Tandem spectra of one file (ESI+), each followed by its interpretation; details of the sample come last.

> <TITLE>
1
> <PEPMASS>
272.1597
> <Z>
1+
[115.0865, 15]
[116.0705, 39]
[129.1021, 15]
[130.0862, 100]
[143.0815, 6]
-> Likely formula C12H21N3O4 ([M+H]+, ion C12H22N3O4+). Eluted at 0.6 min.
Peak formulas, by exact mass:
115.0865 = C5H11N2O+
116.0705 = C5H10NO2+
129.1021 = C6H13N2O+
130.0862 = C6H12NO2+
143.0815 = C6H11N2O2+

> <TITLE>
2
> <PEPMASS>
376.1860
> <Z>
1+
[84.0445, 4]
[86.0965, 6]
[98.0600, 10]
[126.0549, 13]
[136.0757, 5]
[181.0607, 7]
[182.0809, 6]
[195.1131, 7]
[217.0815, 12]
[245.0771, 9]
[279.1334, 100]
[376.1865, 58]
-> Ion formula C19H26N3O5+; adduct and structure open. Possibly formed in the source. Eluted at 1.1 min.
Peak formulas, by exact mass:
84.0445 = C4H6NO+
86.0965 = C5H12N+
98.0600 = C5H8NO+
126.0549 = C6H8NO2+
136.0757 = C8H10NO+
181.0607 = C8H9N2O3+
182.0809 = C9H12NO3+
195.1131 = C10H15N2O2+
217.0815 = C8H13N2O5+
279.1334 = C14H19N2O4+ loss of C5H7NO
376.1865 = C19H26N3O5+ (precursor)

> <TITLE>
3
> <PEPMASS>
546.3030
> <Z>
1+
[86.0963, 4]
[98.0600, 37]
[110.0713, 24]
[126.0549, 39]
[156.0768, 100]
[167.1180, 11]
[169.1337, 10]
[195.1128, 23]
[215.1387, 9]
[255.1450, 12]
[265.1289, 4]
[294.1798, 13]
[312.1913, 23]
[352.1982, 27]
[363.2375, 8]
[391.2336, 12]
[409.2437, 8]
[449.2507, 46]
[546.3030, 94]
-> Likely formula C26H39N7O6 ([M+H]+, ion C26H40N7O6+). Eluted at 1.7 min.
Candidates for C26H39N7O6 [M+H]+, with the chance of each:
CC(C)C(NC(=O)C1CCCN1C(=O)C1CCCN1C(=O)C1CCCN1)C(=O)NC(Cc1cnc[nH]1)C(=O)O (in silico): 22%
something else: 78%
Peak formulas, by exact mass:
86.0963 = C5H12N+
98.0600 = C5H8NO+
110.0713 = C5H8N3+
126.0549 = C6H8NO2+
156.0768 = C6H10N3O2+
167.1180 = C9H15N2O+
169.1337 = C9H17N2O+
195.1128 = C10H15N2O2+
215.1387 = C10H19N2O3+
255.1450 = C11H19N4O3+
265.1289 = C12H17N4O3+
352.1982 = C16H26N5O4+
391.2336 = C20H31N4O4+
409.2437 = C20H33N4O5+
449.2507 = C21H33N6O5+ loss of C5H7NO
546.3030 = C26H40N7O6+ (precursor)

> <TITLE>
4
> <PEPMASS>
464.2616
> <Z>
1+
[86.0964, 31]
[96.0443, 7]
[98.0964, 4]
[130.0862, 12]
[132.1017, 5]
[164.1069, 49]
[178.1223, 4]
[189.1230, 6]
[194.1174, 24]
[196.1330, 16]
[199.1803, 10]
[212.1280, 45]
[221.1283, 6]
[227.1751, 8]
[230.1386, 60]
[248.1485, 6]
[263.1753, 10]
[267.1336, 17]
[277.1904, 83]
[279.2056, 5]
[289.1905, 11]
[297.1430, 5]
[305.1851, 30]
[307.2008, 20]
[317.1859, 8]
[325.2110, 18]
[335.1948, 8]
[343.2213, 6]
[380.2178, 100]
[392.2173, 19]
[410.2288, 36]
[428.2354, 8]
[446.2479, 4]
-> Likely formula C20H37N3O9 ([M+H]+, ion C20H38N3O9+). Class: Carboxylic acids and derivatives. Eluted at 1.0 min.
Candidates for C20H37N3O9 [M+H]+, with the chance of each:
CC(C)CC(NCC(=O)C(O)C(O)C(O)CO)C(=O)NC(CC(C)C)C(=O)NCC(=O)O (in silico): 11%
something else: 89%
Peak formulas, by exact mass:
86.0964 = C5H12N+
96.0443 = C5H6NO+
98.0964 = C6H12N+
130.0862 = C6H12NO2+
132.1017 = C6H14NO2+
164.1069 = C10H14NO+
178.1223 = C11H16NO+
189.1230 = C8H17N2O3+
194.1174 = C11H16NO2+
196.1330 = C11H18NO2+
199.1803 = C11H23N2O+
212.1280 = C11H18NO3+
221.1283 = C12H17N2O2+
227.1751 = C12H23N2O2+
230.1386 = C11H20NO4+
248.1485 = C11H22NO5+
279.2056 = C16H27N2O2+
289.1905 = C17H25N2O2+
305.1851 = C17H25N2O3+
307.2008 = C17H27N2O3+
317.1859 = C18H25N2O3+
325.2110 = C17H29N2O4+
335.1948 = C18H27N2O4+
343.2213 = C17H31N2O5+
380.2178 = C19H30N3O5+ loss of CH8O4
392.2173 = C20H30N3O5+ loss of H8O4
410.2288 = C20H32N3O6+ loss of 3 H2O
446.2479 = C20H36N3O8+ loss of H2O

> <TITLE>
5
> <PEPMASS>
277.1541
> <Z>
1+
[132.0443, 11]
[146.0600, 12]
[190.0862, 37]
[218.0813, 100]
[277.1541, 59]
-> Likely formula C15H21N2O3 ([M]+, ion C15H21N2O3+). Eluted at 1.4 min.
Candidates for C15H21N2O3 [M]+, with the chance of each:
C[N+](C)(C)CCOC(=O)CC1C(=O)Nc2ccccc21 (in silico): 13%
something else: 87%
Peak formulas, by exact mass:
132.0443 = C8H6NO+
146.0600 = C9H8NO+
190.0862 = C11H12NO2+ loss of C4H9NO
218.0813 = C12H12NO3+ loss of C3H9N
277.1541 = C15H21N2O3+ (precursor)

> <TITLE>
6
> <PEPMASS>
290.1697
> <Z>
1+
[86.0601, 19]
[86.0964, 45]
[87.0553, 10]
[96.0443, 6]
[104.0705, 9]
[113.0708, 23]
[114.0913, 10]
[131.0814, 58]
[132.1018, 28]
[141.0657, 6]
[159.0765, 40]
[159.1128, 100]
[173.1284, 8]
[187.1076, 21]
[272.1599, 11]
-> Likely formula C12H23N3O5 ([M+H]+, ion C12H24N3O5+). Eluted at 0.7 min.
Candidates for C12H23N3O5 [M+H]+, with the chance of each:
Gly-Thr-Leu, CC(C)CC(NC(=O)C(NC(=O)CN)C(C)O)C(=O)O: 12%
Ser-Ala-Leu, CC(C)CC(NC(=O)C(C)NC(=O)C(N)CO)C(=O)O: 3%
something else: 85%
Peak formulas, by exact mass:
86.0601 = C4H8NO+
86.0964 = C5H12N+
87.0553 = C3H7N2O+
96.0443 = C5H6NO+
104.0705 = C4H10NO2+
113.0708 = C5H9N2O+
114.0913 = C6H12NO+
131.0814 = C5H11N2O2+
132.1018 = C6H14NO2+
141.0657 = C6H9N2O2+
159.0765 = C6H11N2O3+
159.1128 = C7H15N2O2+
173.1284 = C8H17N2O2+
187.1076 = C8H15N2O3+
272.1599 = C12H22N3O4+ loss of H2O

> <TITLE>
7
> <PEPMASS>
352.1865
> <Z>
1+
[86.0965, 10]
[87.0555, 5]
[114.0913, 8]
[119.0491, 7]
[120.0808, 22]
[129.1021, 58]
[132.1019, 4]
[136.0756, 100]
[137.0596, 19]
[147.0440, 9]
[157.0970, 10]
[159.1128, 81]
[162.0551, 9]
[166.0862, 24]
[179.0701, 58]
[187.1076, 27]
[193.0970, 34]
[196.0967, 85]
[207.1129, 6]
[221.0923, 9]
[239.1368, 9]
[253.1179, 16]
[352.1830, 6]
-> Likely formula C17H25N3O5 ([M+H]+, ion C17H26N3O5+). Eluted at 2.0 min.
Peak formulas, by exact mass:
86.0965 = C5H12N+
87.0555 = C3H7N2O+
114.0913 = C6H12NO+
119.0491 = C8H7O+
120.0808 = C8H10N+
129.1021 = C6H13N2O+
132.1019 = C6H14NO2+
136.0756 = C8H10NO+
137.0596 = C8H9O2+
147.0440 = C9H7O2+
157.0970 = C7H13N2O2+
159.1128 = C7H15N2O2+
162.0551 = C9H8NO2+
166.0862 = C9H12NO2+
179.0701 = C10H11O3+
187.1076 = C8H15N2O3+
193.0970 = C10H13N2O2+
196.0967 = C10H14NO3+
207.1129 = C11H15N2O2+
221.0923 = C11H13N2O3+
253.1179 = C12H17N2O4+ loss of C5H9NO
352.1830 = C17H26N3O5+ (precursor)

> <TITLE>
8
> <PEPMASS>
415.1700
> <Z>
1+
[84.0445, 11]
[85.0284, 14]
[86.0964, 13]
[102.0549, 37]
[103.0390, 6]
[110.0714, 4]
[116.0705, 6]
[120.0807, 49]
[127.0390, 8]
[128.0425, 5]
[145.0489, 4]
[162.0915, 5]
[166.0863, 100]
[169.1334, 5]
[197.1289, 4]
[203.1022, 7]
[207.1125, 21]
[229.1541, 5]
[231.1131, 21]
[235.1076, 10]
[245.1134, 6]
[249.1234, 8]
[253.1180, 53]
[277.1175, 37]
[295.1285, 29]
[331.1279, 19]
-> Likely formula C18H26N2O9 ([M+H]+, ion C18H27N2O9+). Eluted at 1.5 min.
Peak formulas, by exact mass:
84.0445 = C4H6NO+
85.0284 = C4H5O2+
86.0964 = C5H12N+
102.0549 = C4H8NO2+
103.0390 = C4H7O3+
116.0705 = C5H10NO2+
120.0807 = C8H10N+
127.0390 = C6H7O3+
145.0489 = C6H9O4+
162.0915 = C10H12NO+
166.0863 = C9H12NO2+
169.1334 = C9H17N2O+
197.1289 = C10H17N2O2+
203.1022 = C8H15N2O4+
207.1125 = C11H15N2O2+
229.1541 = C11H21N2O3+
231.1131 = C13H15N2O2+
235.1076 = C12H15N2O3+
245.1134 = C10H17N2O5+
249.1234 = C13H17N2O3+
253.1180 = C12H17N2O4+
277.1175 = C14H17N2O4+
295.1285 = C14H19N2O5+
331.1279 = C17H19N2O5+ loss of CH8O4

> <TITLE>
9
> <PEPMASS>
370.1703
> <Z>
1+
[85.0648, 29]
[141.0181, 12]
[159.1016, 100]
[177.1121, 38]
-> Likely formula C14H24O10 ([M+NH4]+, ion C14H28NO10+). Eluted at 1.9 min.
Peak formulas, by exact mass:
85.0648 = C5H9O+
141.0181 = C6H5O4+
159.1016 = C8H15O3+
177.1121 = C8H17O4+

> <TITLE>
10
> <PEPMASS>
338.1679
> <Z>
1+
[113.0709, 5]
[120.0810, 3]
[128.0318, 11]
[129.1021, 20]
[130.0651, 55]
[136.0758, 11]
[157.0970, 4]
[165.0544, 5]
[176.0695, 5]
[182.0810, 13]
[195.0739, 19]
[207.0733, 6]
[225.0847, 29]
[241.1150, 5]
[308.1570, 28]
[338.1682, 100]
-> Likely formula C14H25N3O5 ([M+Na]+, ion C14H25N3NaO5+). Eluted at 1.2 min.
Peak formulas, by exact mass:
113.0709 = C5H9N2O+
120.0810 = C8H10N+
128.0318 = C3H7NNaO3+
129.1021 = C6H13N2O+
130.0651 = C9H8N+
136.0758 = C8H10NO+
157.0970 = C7H13N2O2+
165.0544 = C9H9O3+
176.0695 = C10H10NO2+
182.0810 = C9H12NO3+
195.0739 = C7H12N2NaO3+
207.0733 = C8H12N2NaO3+
225.0847 = C8H14N2NaO4+
241.1150 = C9H18N2NaO4+ loss of C5H7NO
308.1570 = C13H23N3NaO4+ loss of CH2O
338.1682 = C14H25N3NaO5+ (precursor)

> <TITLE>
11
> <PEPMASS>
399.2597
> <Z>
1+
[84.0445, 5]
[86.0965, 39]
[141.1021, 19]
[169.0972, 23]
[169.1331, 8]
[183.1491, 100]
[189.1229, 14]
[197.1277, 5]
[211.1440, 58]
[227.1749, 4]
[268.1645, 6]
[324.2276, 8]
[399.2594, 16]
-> Likely formula C19H34N4O5 ([M+H]+, ion C19H35N4O5+). Eluted at 2.0 min.
Peak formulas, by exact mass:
84.0445 = C4H6NO+
86.0965 = C5H12N+
141.1021 = C7H13N2O+
169.0972 = C8H13N2O2+
169.1331 = C9H17N2O+
183.1491 = C10H19N2O+
189.1229 = C8H17N2O3+
197.1277 = C10H17N2O2+
211.1440 = C11H19N2O2+
227.1749 = C12H23N2O2+
268.1645 = C13H22N3O3+
324.2276 = C17H30N3O3+ loss of C2H5NO2
399.2594 = C19H35N4O5+ (precursor)

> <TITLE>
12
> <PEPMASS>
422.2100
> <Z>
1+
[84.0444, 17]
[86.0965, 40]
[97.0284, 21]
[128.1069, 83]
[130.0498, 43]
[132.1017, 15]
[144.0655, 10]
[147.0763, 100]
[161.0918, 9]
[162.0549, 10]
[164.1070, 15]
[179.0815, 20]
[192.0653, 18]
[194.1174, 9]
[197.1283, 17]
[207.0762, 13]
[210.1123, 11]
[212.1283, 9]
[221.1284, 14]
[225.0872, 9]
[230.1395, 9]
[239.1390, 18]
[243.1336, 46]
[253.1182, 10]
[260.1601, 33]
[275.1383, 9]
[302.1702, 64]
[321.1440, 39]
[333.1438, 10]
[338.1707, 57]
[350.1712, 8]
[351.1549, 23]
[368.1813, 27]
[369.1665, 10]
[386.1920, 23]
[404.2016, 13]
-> Likely formula C17H31N3O9 ([M+H]+, ion C17H32N3O9+). Class: Carboxylic acids and derivatives. Eluted at 0.6 min.
Peak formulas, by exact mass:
84.0444 = C4H6NO+
86.0965 = C5H12N+
97.0284 = C5H5O2+
128.1069 = C7H14NO+
130.0498 = C5H8NO3+
132.1017 = C6H14NO2+
144.0655 = C6H10NO3+
147.0763 = C5H11N2O3+
161.0918 = C6H13N2O3+
162.0549 = C9H8NO2+
164.1070 = C10H14NO+
179.0815 = C9H11N2O2+
192.0653 = C10H10NO3+
194.1174 = C11H16NO2+
197.1283 = C10H17N2O2+
207.0762 = C10H11N2O3+
210.1123 = C11H16NO3+
212.1283 = C11H18NO3+
221.1284 = C12H17N2O2+
225.0872 = C10H13N2O4+
230.1395 = C11H20NO4+
239.1390 = C12H19N2O3+
243.1336 = C11H19N2O4+
260.1601 = C11H22N3O4+
275.1383 = C15H19N2O3+
302.1702 = C13H24N3O5+
321.1440 = C16H21N2O5+
333.1438 = C17H21N2O5+ loss of H11NO4
338.1707 = C16H24N3O5+ loss of CH8O4
350.1712 = C17H24N3O5+ loss of H8O4
351.1549 = C17H23N2O6+ loss of H9NO3
368.1813 = C17H26N3O6+ loss of 3 H2O
369.1665 = C17H25N2O7+ loss of 2 H2O + NH3
386.1920 = C17H28N3O7+ loss of 2 H2O
404.2016 = C17H30N3O8+ loss of H2O

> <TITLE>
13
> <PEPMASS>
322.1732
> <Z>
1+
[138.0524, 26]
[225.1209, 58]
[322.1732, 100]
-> Likely formula C14H25N3O4 ([M+Na]+, ion C14H25N3NaO4+). Eluted at 1.6 min.
Candidates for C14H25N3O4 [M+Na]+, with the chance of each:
Ala-Leu-Pro, CC(C)CC(NC(=O)C(C)N)C(=O)N1CCCC1C(=O)O: 7%
Ala-Ile-Pro, CCC(C)C(NC(=O)C(C)N)C(=O)N1CCCC1C(=O)O: 5%
something else: 88%
Peak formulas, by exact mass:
138.0524 = C5H9NNaO2+
225.1209 = C9H18N2NaO3+ loss of C5H7NO
322.1732 = C14H25N3NaO4+ (precursor)

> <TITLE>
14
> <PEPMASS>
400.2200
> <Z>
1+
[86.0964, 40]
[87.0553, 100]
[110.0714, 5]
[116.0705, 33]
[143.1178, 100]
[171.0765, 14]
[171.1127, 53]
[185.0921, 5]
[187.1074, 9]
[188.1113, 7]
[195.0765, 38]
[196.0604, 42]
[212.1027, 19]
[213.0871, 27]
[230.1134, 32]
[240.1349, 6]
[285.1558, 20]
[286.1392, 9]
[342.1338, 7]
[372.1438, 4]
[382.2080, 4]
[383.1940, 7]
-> Likely formula C17H29N5O6 ([M+H]+, ion C17H30N5O6+). Eluted at 1.3 min.
Candidates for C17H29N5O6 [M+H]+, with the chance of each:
CC(C)CC(NC(=O)CN)C(=O)NC(CC(N)=O)C(=O)N1CCCC1C(=O)O (in silico): 13%
CCC(C)C(NC(=O)CN)C(=O)NC(CC(N)=O)C(=O)N1CCCC1C(=O)O (in silico): 3%
something else: 84%
Peak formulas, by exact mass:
86.0964 = C5H12N+
87.0553 = C3H7N2O+
110.0714 = C5H8N3+
116.0705 = C5H10NO2+
143.1178 = C7H15N2O+
171.0765 = C7H11N2O3+
171.1127 = C8H15N2O2+
185.0921 = C8H13N2O3+
187.1074 = C8H15N2O3+
195.0765 = C9H11N2O3+
196.0604 = C9H10NO4+
212.1027 = C9H14N3O3+
213.0871 = C9H13N2O4+
230.1134 = C9H16N3O4+
240.1349 = C11H18N3O3+
285.1558 = C12H21N4O4+
286.1392 = C12H20N3O5+
382.2080 = C17H28N5O5+ loss of H2O
383.1940 = C17H27N4O6+ loss of NH3

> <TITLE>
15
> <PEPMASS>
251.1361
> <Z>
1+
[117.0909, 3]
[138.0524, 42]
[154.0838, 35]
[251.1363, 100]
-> Likely formula C11H20N2O3 ([M+Na]+, ion C11H20N2NaO3+). Eluted at 1.0 min.
Candidates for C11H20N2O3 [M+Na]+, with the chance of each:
H-Ile-Pro-OH, CCC(C)C(N)C(=O)N1CCCC1C(=O)O: 12%
Leucylproline, CC(C)CC(N)C(=O)N1CCCC1C(=O)O: 11%
something else: 77%
Peak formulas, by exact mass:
117.0909 = C6H13O2+
138.0524 = C5H9NNaO2+
154.0838 = C6H13NNaO2+ loss of C5H7NO
251.1363 = C11H20N2NaO3+ (precursor)

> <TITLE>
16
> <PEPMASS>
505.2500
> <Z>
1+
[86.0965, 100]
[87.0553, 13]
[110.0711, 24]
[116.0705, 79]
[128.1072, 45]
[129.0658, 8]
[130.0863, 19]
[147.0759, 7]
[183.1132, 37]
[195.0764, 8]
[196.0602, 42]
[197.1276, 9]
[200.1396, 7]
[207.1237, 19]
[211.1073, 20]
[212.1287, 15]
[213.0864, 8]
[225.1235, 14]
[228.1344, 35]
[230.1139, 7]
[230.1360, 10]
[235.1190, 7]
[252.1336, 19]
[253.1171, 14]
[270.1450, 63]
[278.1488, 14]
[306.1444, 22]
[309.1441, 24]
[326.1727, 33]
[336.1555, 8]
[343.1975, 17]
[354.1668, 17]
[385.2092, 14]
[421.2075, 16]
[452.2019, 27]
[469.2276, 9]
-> Likely formula C21H36N4O10 ([M+H]+, ion C21H37N4O10+). Eluted at 1.5 min.
Peak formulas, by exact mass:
86.0965 = C5H12N+
87.0553 = C3H7N2O+
110.0711 = C5H8N3+
116.0705 = C5H10NO2+
128.1072 = C7H14NO+
129.0658 = C5H9N2O2+
130.0863 = C6H12NO2+
147.0759 = C5H11N2O3+
183.1132 = C9H15N2O2+
195.0764 = C9H11N2O3+
196.0602 = C9H10NO4+
197.1276 = C10H17N2O2+
200.1396 = C9H18N3O2+
211.1073 = C10H15N2O3+
212.1287 = C11H18NO3+
213.0864 = C9H13N2O4+
225.1235 = C11H17N2O3+
228.1344 = C10H18N3O3+
230.1139 = C9H16N3O4+
252.1336 = C12H18N3O3+
253.1171 = C12H17N2O4+
270.1450 = C12H20N3O4+
278.1488 = C14H20N3O3+
306.1444 = C17H22O5+•
309.1441 = C15H21N2O5+
343.1975 = C15H27N4O5+
354.1668 = C16H24N3O6+
452.2019 = C21H30N3O8+ loss of 2 H2O + NH3
469.2276 = C21H33N4O8+ loss of 2 H2O

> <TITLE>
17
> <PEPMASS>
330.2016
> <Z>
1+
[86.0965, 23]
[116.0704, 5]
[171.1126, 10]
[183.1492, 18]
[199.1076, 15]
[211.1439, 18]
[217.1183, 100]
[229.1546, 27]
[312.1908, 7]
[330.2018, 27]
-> Likely formula C15H27N3O5 ([M+H]+, ion C15H28N3O5+). Eluted at 1.0 min.
Candidates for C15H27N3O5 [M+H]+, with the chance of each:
Ile-Pro-Thr, CCC(C)C(N)C(=O)N1CCCC1C(=O)NC(C(=O)O)C(C)O: 30%
Leu-Pro-Thr, CC(C)CC(N)C(=O)N1CCCC1C(=O)NC(C(=O)O)C(C)O: 17%
something else: 53%
Peak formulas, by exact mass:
86.0965 = C5H12N+
116.0704 = C5H10NO2+
171.1126 = C8H15N2O2+
183.1492 = C10H19N2O+
199.1076 = C9H15N2O3+
211.1439 = C11H19N2O2+
217.1183 = C9H17N2O4+
229.1546 = C11H21N2O3+
312.1908 = C15H26N3O4+ loss of H2O
330.2018 = C15H28N3O5+ (precursor)

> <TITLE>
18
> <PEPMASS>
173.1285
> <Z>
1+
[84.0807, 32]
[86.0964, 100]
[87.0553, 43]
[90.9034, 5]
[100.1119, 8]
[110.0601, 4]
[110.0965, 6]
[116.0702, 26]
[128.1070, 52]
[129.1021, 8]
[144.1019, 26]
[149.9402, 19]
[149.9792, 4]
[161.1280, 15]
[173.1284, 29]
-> Ion formula C8H17N2O2+; adduct and structure open. Possibly formed in the source. Eluted at 0.5 min.
Peak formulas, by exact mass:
84.0807 = C5H10N+ loss of C3H7NO2
86.0964 = C5H12N+ loss of C3H5NO2
87.0553 = C3H7N2O+ loss of C5H10O
100.1119 = C6H14N+ loss of C2H3NO2
110.0601 = C6H8NO+ loss of C2H9NO
110.0965 = C7H12N+ loss of CH5NO2
116.0702 = C5H10NO2+ loss of C3H7N
128.1070 = C7H14NO+ loss of CH3NO
129.1021 = C6H13N2O+ loss of C2H4O
144.1019 = C7H14NO2+ loss of CH3N
173.1284 = C8H17N2O2+ (precursor)

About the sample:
Species: Zea mays
Acquired on: Q-Exactive
Preparation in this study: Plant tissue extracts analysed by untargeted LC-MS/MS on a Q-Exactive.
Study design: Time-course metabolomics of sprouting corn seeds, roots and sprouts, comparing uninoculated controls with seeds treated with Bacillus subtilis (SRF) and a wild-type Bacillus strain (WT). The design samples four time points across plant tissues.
Treatment: uninoculated control
Material: seed
Time: time point T1
Title: Corn Time Laps II
Tags: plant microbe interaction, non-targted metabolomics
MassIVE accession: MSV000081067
